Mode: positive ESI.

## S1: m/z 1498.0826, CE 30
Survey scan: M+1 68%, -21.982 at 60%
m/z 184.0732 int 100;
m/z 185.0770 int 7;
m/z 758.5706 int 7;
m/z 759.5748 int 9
Unknown. RT 11.6 min.

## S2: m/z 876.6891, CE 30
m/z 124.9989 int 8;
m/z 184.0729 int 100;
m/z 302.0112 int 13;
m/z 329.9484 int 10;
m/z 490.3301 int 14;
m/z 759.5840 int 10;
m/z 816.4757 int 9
Not annotated. RT 11.6 min.

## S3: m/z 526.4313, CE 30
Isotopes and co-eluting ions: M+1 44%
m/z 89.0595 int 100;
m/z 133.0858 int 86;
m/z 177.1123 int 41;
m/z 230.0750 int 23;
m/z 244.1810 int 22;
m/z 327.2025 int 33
Ion C27H60NO8+, likely [M+NH4]+ of C27H56O8; structure open. Likely class: Organooxygen compounds. RT 11.6 min.
Assigned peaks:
  m/z 244.1810 C17H24O+•
Ranked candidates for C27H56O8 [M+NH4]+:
  CCCCCCCCCCCCCOCCOCCOCCOCCOCCOCCOCCO: 0.19
  CCCCCCCCCCCC(C)OCCOCCOCCOCCOCCOCCOCCO (in silico): 0.10
  other: 0.71

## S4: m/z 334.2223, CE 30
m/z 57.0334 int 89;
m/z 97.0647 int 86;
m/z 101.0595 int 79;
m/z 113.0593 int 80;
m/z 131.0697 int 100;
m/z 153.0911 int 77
Composition C16H32NO6+; not identified further. RT 11.6 min.
Assigned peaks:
  m/z 57.0334 C3H5O+
  m/z 97.0647 C6H9O+
  m/z 101.0595 C5H9O2+
  m/z 113.0593 C6H9O2+
  m/z 131.0697 C6H11O3+
  m/z 153.0911 C9H13O2+

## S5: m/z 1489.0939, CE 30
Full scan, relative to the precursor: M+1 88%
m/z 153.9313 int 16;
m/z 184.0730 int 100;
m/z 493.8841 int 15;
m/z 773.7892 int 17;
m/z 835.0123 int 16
Unassigned. RT 11.6 min.

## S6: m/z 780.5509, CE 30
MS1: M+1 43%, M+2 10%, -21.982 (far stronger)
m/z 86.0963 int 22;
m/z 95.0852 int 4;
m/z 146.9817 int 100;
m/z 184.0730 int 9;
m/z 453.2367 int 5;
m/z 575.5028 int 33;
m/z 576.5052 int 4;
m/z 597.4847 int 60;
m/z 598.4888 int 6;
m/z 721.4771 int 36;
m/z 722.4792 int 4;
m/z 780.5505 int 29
Ion C42H80NNaO8P+, likely [M+Na]+ of C42H80NO8P; structure open. Likely class: Glycerophospholipids. RT 11.7 min.
Assigned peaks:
  m/z 86.0963 C5H12N+
  m/z 146.9817 C2H5NaO4P+
  m/z 453.2367 C22H39NaO6P+
  m/z 575.5028 C37H67O4+
  m/z 721.4771 C39H71NaO8P+ (C3H9N lost)
  m/z 780.5505 precursor

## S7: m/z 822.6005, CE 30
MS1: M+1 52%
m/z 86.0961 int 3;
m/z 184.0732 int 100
Best ion formula, uncertain: C47H85NO8P+. RT 11.7 min.
Assigned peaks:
  m/z 184.0732 C5H15NO4P+

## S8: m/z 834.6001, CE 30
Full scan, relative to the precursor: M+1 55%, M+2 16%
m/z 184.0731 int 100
Ion C48H85NO8P+, likely [M+H]+ of C48H84NO8P; structure open. Likely class: Glycerophospholipids. RT 11.7 min.
Assigned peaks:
  m/z 184.0731 C5H15NO4P+

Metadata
Source: Caenorhabditis elegans
Mass spectrometer: Thermo Orbitrap ID-X Tribrid
Study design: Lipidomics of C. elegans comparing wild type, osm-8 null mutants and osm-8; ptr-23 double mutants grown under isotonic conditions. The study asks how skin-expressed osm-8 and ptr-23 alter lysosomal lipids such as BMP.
Run details: method: positive mode lipidomics, C18; material: whole worms (day 1 adults); time: day 1 adult; genotype: osm-8(dr170) ptr-23(dr180) double mutant; medium: NGM plates with OP50, 51 mM NaCl
Dataset: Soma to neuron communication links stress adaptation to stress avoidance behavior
